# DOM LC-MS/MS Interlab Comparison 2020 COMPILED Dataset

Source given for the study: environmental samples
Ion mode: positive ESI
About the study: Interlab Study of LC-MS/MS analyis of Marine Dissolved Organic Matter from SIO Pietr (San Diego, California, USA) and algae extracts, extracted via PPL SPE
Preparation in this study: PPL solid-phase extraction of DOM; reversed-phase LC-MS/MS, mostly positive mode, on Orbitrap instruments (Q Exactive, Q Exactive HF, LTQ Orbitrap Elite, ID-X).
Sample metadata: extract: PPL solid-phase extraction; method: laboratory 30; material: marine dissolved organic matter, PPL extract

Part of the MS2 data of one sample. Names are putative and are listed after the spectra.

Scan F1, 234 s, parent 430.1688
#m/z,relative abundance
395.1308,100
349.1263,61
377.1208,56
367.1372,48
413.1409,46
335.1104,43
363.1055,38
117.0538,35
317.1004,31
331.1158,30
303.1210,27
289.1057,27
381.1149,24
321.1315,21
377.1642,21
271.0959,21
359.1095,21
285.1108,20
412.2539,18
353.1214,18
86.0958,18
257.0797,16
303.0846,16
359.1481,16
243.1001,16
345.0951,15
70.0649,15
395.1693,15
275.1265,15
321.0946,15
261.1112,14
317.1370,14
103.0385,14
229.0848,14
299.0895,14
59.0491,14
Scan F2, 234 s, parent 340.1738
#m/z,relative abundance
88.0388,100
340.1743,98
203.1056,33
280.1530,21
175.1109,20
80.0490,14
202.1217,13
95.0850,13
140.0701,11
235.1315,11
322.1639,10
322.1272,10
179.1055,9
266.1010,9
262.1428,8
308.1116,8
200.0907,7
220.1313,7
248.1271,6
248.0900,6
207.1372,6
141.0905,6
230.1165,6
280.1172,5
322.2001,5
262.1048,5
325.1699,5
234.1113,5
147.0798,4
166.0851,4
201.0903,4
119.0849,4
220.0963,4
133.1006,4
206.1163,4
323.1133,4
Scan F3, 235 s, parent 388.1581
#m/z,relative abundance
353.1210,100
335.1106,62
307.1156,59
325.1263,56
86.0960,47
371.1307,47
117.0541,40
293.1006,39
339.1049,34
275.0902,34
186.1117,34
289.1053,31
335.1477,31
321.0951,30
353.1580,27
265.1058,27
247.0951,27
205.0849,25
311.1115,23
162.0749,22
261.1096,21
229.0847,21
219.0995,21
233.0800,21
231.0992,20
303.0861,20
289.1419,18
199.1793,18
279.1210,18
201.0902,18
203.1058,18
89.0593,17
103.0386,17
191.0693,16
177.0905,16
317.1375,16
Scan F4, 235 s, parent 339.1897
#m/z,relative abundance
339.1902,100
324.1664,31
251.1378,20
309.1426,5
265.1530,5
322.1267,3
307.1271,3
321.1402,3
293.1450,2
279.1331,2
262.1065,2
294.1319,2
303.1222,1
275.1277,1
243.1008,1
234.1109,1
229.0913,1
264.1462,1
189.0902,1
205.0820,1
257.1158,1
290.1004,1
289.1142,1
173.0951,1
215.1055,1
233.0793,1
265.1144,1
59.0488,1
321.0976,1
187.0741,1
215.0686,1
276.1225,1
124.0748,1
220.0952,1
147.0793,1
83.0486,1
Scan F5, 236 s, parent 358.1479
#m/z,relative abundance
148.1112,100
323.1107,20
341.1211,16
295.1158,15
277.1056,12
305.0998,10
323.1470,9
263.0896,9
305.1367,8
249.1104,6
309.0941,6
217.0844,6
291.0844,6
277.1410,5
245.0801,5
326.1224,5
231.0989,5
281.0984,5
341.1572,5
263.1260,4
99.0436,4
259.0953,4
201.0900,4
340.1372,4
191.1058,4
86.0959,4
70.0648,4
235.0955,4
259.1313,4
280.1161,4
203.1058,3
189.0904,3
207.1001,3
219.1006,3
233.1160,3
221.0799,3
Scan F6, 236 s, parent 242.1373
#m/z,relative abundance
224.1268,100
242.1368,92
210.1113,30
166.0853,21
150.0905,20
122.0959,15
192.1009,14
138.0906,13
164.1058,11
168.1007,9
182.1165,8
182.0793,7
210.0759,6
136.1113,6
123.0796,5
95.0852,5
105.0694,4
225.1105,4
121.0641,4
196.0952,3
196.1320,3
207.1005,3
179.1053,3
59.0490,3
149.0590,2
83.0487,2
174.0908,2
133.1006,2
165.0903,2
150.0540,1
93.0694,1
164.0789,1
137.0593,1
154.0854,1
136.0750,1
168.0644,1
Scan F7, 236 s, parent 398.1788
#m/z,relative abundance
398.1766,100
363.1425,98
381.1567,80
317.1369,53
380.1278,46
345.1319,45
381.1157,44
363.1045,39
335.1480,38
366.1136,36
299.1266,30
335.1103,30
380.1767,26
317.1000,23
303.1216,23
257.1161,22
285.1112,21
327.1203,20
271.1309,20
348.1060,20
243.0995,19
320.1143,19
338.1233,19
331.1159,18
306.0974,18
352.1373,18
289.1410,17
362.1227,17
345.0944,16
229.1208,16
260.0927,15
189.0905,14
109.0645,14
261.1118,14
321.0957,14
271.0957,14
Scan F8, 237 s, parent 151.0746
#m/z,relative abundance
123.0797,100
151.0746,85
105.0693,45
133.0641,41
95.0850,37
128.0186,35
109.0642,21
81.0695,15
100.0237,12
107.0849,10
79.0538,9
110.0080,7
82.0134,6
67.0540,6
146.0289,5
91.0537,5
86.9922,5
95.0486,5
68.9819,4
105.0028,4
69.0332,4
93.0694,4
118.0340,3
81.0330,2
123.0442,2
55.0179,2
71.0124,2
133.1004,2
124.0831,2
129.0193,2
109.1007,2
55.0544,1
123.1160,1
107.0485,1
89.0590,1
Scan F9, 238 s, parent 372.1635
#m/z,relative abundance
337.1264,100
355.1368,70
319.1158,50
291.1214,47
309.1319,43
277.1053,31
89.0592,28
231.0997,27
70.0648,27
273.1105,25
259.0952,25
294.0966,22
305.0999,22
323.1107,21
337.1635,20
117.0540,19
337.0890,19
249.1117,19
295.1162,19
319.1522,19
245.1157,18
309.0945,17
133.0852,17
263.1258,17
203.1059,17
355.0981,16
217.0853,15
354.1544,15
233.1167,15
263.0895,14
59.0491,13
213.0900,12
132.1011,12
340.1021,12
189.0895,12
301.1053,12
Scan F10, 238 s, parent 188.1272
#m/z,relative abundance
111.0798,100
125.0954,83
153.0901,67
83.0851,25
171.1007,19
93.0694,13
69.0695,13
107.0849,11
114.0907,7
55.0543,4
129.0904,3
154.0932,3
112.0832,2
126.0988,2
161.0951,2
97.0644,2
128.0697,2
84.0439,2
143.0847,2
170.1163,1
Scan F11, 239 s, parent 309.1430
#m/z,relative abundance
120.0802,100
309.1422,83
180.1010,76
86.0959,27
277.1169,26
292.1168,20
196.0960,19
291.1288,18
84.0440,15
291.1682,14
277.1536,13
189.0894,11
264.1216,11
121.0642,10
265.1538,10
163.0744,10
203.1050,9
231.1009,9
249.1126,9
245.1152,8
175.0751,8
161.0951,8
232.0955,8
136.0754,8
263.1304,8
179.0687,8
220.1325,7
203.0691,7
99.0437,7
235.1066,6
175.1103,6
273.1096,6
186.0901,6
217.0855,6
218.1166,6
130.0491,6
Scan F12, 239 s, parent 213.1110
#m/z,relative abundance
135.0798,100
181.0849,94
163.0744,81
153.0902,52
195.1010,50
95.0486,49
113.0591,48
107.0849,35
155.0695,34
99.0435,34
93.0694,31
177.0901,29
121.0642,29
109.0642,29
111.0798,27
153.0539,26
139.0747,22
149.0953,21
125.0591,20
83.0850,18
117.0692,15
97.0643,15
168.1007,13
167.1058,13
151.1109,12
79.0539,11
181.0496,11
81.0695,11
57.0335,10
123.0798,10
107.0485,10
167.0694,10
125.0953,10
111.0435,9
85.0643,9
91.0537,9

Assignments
F1 (430.1688): Ion formula C19H28NO10+; adduct and structure open. (p = 1.00).
Peaks:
- 413.1409 C19H25O10+ (NH3 lost)
- 395.1308 C19H23O9+ (H2O + NH3 lost)
- 381.1149 C18H21O9+ (CH7NO lost)
- 377.1208 C19H21O8+ (2 H2O + NH3 lost)
- 367.1372 C18H23O8+ (CH5NO2 lost)
- 363.1055 C18H19O8+ (CH9NO2 lost)
- 359.1095 C19H19O7+ (H9NO3 lost)
- 353.1214 C17H21O8+ (C2H7NO2 lost)
- 349.1263 C18H21O7+ (CH7NO3 lost)
- 345.0951 C18H17O7+ (CH11NO3 lost)
- 335.1104 C17H19O7+ (C2H9NO3 lost)
- 331.1158 C18H19O6+ (CH9NO4 lost)
- 321.1315 C17H21O6+
- 321.0946 C16H17O7+
- 317.1370 C18H21O5+
- 317.1004 C17H17O6+
- 303.1210 C17H19O5+
- 303.0846 C16H15O6+
- 299.0895 C17H15O5+
- 289.1057 C16H17O5+
- 285.1108 C17H17O4+
- 275.1265 C16H19O4+
- 271.0959 C16H15O4+
- 261.1112 C15H17O4+
- 229.0848 C14H13O3+
- 117.0538 C5H9O3+
- 103.0385 C4H7O3+
- 59.0491 C3H7O+
F2 (340.1738): Ion C17H26NO6+, likely [M+H]+ of C17H25NO6; structure open.
Peaks:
- 340.1743 C17H26NO6+ (precursor)
- 322.1639 C17H24NO5+ (H2O lost)
- 280.1530 C15H22NO4+ (C2H4O2 lost)
- 280.1172 C14H18NO5+ (C3H8O lost)
- 266.1010 C13H16NO5+ (C4H10O lost)
- 262.1428 C15H20NO3+ (C2H6O3 lost)
- 248.1271 C14H18NO3+ (C3H8O3 lost)
- 235.1315 C14H19O3+
- 234.1113 C13H16NO3+
- 230.1165 C14H16NO2+
- 220.1313 C13H18NO2+
- 207.1372 C13H19O2+
- 203.1056 C13H15O2+
- 202.1217 C13H16NO+
- 200.0907 C9H14NO4+
- 179.1055 C11H15O2+
- 175.1109 C12H15O+
- 166.0851 C9H12NO2+
- 147.0798 C10H11O+
- 141.0905 C8H13O2+
- 140.0701 C7H10NO2+
- 95.0850 C7H11+
- 88.0388 C3H6NO2+
- 80.0490 C5H6N+
F3 (388.1581): Ion formula C17H26NO9+; adduct and structure open.
Peaks:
- 371.1307 C17H23O9+ (NH3 lost)
- 353.1210 C17H21O8+ (H2O + NH3 lost)
- 339.1049 C16H19O8+ (CH7NO lost)
- 335.1106 C17H19O7+ (2 H2O + NH3 lost)
- 325.1263 C16H21O7+ (CH5NO2 lost)
- 321.0951 C16H17O7+ (CH9NO2 lost)
- 311.1115 C15H19O7+ (C2H7NO2 lost)
- 307.1156 C16H19O6+ (CH7NO3 lost)
- 293.1006 C15H17O6+ (C2H9NO3 lost)
- 289.1053 C16H17O5+ (CH9NO4 lost)
- 279.1210 C15H19O5+
- 275.0902 C15H15O5+
- 265.1058 C14H17O5+
- 247.0951 C14H15O4+
- 229.0847 C14H13O3+
- 219.0995 C13H15O3+
- 205.0849 C12H13O3+
- 203.1058 C13H15O2+
- 201.0902 C13H13O2+
- 191.0693 C11H11O3+
- 186.1117 C9H16NO3+
- 177.0905 C11H13O2+
- 162.0749 C6H12NO4+
- 117.0541 C5H9O3+
- 103.0386 C4H7O3+
- 89.0593 C4H9O2+
F4 (339.1897): Tentative composition C17H27N2O5+. This ion alone may not settle the call.
Peaks:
- 339.1902 C17H27N2O5+ (precursor)
- 324.1664 C16H24N2O5+•
- 309.1426 C15H21N2O5+ (C2H6 lost)
- 294.1319 C15H20NO5+ (C2H7N lost)
- 279.1331 C14H19N2O4+ (C3H8O lost)
- 265.1530 C14H21N2O3+ (C3H6O2 lost)
- 262.1065 C14H16NO4+ (C3H11NO lost)
- 251.1378 C13H19N2O3+ (C4H8O2 lost)
F5 (358.1479): Ion formula C16H24NO8+; adduct and structure open.
Peaks:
- 341.1211 C16H21O8+ (NH3 lost)
- 326.1224 C15H20NO7+ (CH4O lost)
- 323.1107 C16H19O7+ (H2O + NH3 lost)
- 305.0998 C16H17O6+ (2 H2O + NH3 lost)
- 295.1158 C15H19O6+ (CH5NO2 lost)
- 291.0844 C15H15O6+ (CH9NO2 lost)
- 277.1056 C15H17O5+ (CH7NO3 lost)
- 263.1260 C15H19O4+ (CH5NO4 lost)
- 263.0896 C14H15O5+ (C2H9NO3 lost)
- 249.1104 C14H17O4+
- 245.0801 C14H13O4+
- 217.0844 C13H13O3+
- 99.0436 C5H7O2+
F6 (242.1373): Ion C12H20NO4+, likely [M+H]+ of C12H19NO4; structure open. (p = 0.91).
Peaks:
- 242.1368 C12H20NO4+ (precursor)
- 224.1268 C12H18NO3+ (H2O lost)
- 210.1113 C11H16NO3+ (CH4O lost)
- 192.1009 C11H14NO2+ (CH6O2 lost)
- 182.1165 C10H16NO2+ (C2H4O2 lost)
- 182.0793 C9H12NO3+ (C3H8O lost)
- 168.1007 C9H14NO2+ (C3H6O2 lost)
- 166.0853 C9H12NO2+ (C3H8O2 lost)
- 164.1058 C10H14NO+ (C2H6O3 lost)
- 150.0905 C9H12NO+ (C3H8O3 lost)
- 138.0906 C8H12NO+
- 136.1113 C9H14N+
- 123.0796 C8H11O+
- 122.0959 C8H12N+
- 105.0694 C8H9+
- 95.0852 C7H11+
F7 (398.1788): Ion C19H28NO8+, likely [M+NH4]+ of C19H24O8; structure open.
Peaks:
- 398.1766 C19H28NO8+ (precursor)
- 363.1425 C19H23O7+ (H2O + NH3 lost)
- 352.1373 C17H22NO7+ (C2H6O lost)
- 345.1319 C19H21O6+ (2 H2O + NH3 lost)
- 335.1480 C18H23O6+ (CH5NO2 lost)
- 335.1103 C17H19O7+ (C2H9NO lost)
- 331.1159 C18H19O6+ (CH9NO2 lost)
- 327.1203 C19H19O5+ (H9NO3 lost)
- 321.0957 C16H17O7+ (C3H11NO lost)
- 317.1369 C18H21O5+ (CH7NO3 lost)
- 317.1000 C17H17O6+ (C2H11NO2 lost)
- 303.1216 C17H19O5+ (C2H9NO3 lost)
- 299.1266 C18H19O4+ (CH9NO4 lost)
- 289.1410 C17H21O4+
- 285.1112 C17H17O4+
- 271.1309 C17H19O3+
- 271.0957 C16H15O4+
- 257.1161 C16H17O3+
- 229.1208 C15H17O2+
- 189.0905 C12H13O2+
- 109.0645 C7H9O+
F8 (151.0746): Ion formula C9H11O2+; adduct and structure open.
Peaks:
- 151.0746 C9H11O2+ (precursor)
- 133.0641 C9H9O+ (H2O lost)
- 123.0797 C8H11O+ (CO lost)
- 109.0642 C7H9O+ (C2H2O lost)
- 107.0849 C8H11+ (CO2 lost)
- 105.0693 C8H9+ (CH2O2 lost)
- 95.0850 C7H11+ (C2O2 lost)
- 95.0486 C6H7O+ (C3H4O lost)
- 91.0537 C7H7+ (C2H4O2 lost)
- 81.0695 C6H9+ (C3H2O2 lost)
- 79.0538 C6H7+ (C3H4O2 lost)
- 67.0540 C5H7+ (C4H4O2 lost)
F9 (372.1635): Ion formula C17H26NO8+; adduct and structure open. (p = 1.00).
Peaks:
- 355.1368 C17H23O8+ (NH3 lost)
- 337.1264 C17H21O7+ (H2O + NH3 lost)
- 323.1107 C16H19O7+ (CH7NO lost)
- 319.1158 C17H19O6+ (2 H2O + NH3 lost)
- 309.1319 C16H21O6+ (CH5NO2 lost)
- 309.0945 C15H17O7+ (C2H9NO lost)
- 305.0999 C16H17O6+ (CH9NO2 lost)
- 301.1053 C17H17O5+ (H9NO3 lost)
- 295.1162 C15H19O6+ (C2H7NO2 lost)
- 294.0966 C14H16NO6+ (C3H10O2 lost)
- 291.1214 C16H19O5+ (CH7NO3 lost)
- 277.1053 C15H17O5+ (C2H9NO3 lost)
- 273.1105 C16H17O4+ (CH9NO4 lost)
- 263.1258 C15H19O4+
- 263.0895 C14H15O5+
- 259.0952 C15H15O4+
- 249.1117 C14H17O4+
- 245.1157 C15H17O3+
- 233.1167 C14H17O3+
- 231.0997 C14H15O3+
- 213.0900 C14H13O2+
- 203.1059 C13H15O2+
- 189.0895 C12H13O2+
- 133.0852 C6H13O3+
- 117.0540 C5H9O3+
- 89.0592 C4H9O2+
- 59.0491 C3H7O+
F10 (188.1272): Ion formula C9H18NO3+; adduct and structure open.
Peaks:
- 171.1007 C9H15O3+ (NH3 lost)
- 153.0901 C9H13O2+ (H2O + NH3 lost)
- 125.0954 C8H13O+ (CH5NO2 lost)
- 111.0798 C7H11O+ (C2H7NO2 lost)
- 107.0849 C8H11+ (CH7NO3 lost)
- 93.0694 C7H9+ (C2H9NO3 lost)
- 83.0851 C6H11+
- 69.0695 C5H9+
- 55.0543 C4H7+
F11 (309.1430): Ion formula C15H21N2O5+; adduct and structure open. Likely class: Carboxylic acids and derivatives.
Peaks:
- 309.1422 C15H21N2O5+ (precursor)
- 292.1168 C15H18NO5+ (NH3 lost)
- 277.1169 C14H17N2O4+ (CH4O lost)
- 265.1538 C14H21N2O3+ (CO2 lost)
- 264.1216 C14H18NO4+ (CH3NO lost)
- 235.1066 C12H15N2O3+ (C3H6O2 lost)
- 232.0955 C13H14NO3+ (C2H7NO2 lost)
- 231.1009 C14H15O3+ (CH6N2O2 lost)
- 220.1325 C13H18NO2+ (C2H3NO3 lost)
- 218.1166 C13H16NO2+ (C2H5NO3 lost)
- 217.0855 C13H13O3+ (C2H8N2O2 lost)
- 203.1050 C13H15O2+
- 203.0691 C12H11O3+
- 196.0960 C10H14NO3+
- 189.0894 C12H13O2+
- 186.0901 C12H12NO+
- 180.1010 C10H14NO2+
- 179.0687 C10H11O3+
- 175.1103 C12H15O+
- 175.0751 C11H11O2+
- 163.0744 C10H11O2+
- 161.0951 C11H13O+
- 136.0754 C8H10NO+
- 130.0491 C5H8NO3+
- 121.0642 C8H9O+
- 120.0802 C8H10N+
- 99.0437 C5H7O2+
- 86.0959 C5H12N+
- 84.0440 C4H6NO+
F12 (213.1110): Ion formula C11H17O4+; adduct and structure open. (p = 1.00).
Peaks:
- 195.1010 C11H15O3+ (H2O lost)
- 181.0849 C10H13O3+ (CH4O lost)
- 177.0901 C11H13O2+ (2 H2O lost)
- 167.1058 C10H15O2+ (CH2O2 lost)
- 167.0694 C9H11O3+ (C2H6O lost)
- 163.0744 C10H11O2+ (CH6O2 lost)
- 155.0695 C8H11O3+ (C3H6O lost)
- 153.0902 C9H13O2+ (C2H4O2 lost)
- 153.0539 C8H9O3+ (C3H8O lost)
- 151.1109 C10H15O+ (CH2O3 lost)
- 149.0953 C10H13O+ (CH2O2 + H2O lost)
- 139.0747 C8H11O2+ (C3H6O2 lost)
- 135.0798 C9H11O+ (C2H6O3 lost)
- 125.0953 C8H13O+ (C3H4O3 lost)
- 125.0591 C7H9O2+ (C4H8O2 lost)
- 123.0798 C8H11O+ (C3H6O3 lost)
- 121.0642 C8H9O+ (C3H8O3 lost)
- 117.0692 C9H9+ (C2H8O4 lost)
- 113.0591 C6H9O2+
- 111.0798 C7H11O+
- 111.0435 C6H7O2+
- 109.0642 C7H9O+
- 107.0849 C8H11+
- 107.0485 C7H7O+
- 99.0435 C5H7O2+
- 97.0643 C6H9O+
- 95.0486 C6H7O+
- 93.0694 C7H9+
- 91.0537 C7H7+
- 85.0643 C5H9O+
- 83.0850 C6H11+
- 81.0695 C6H9+
- 79.0539 C6H7+
- 57.0335 C3H5O+
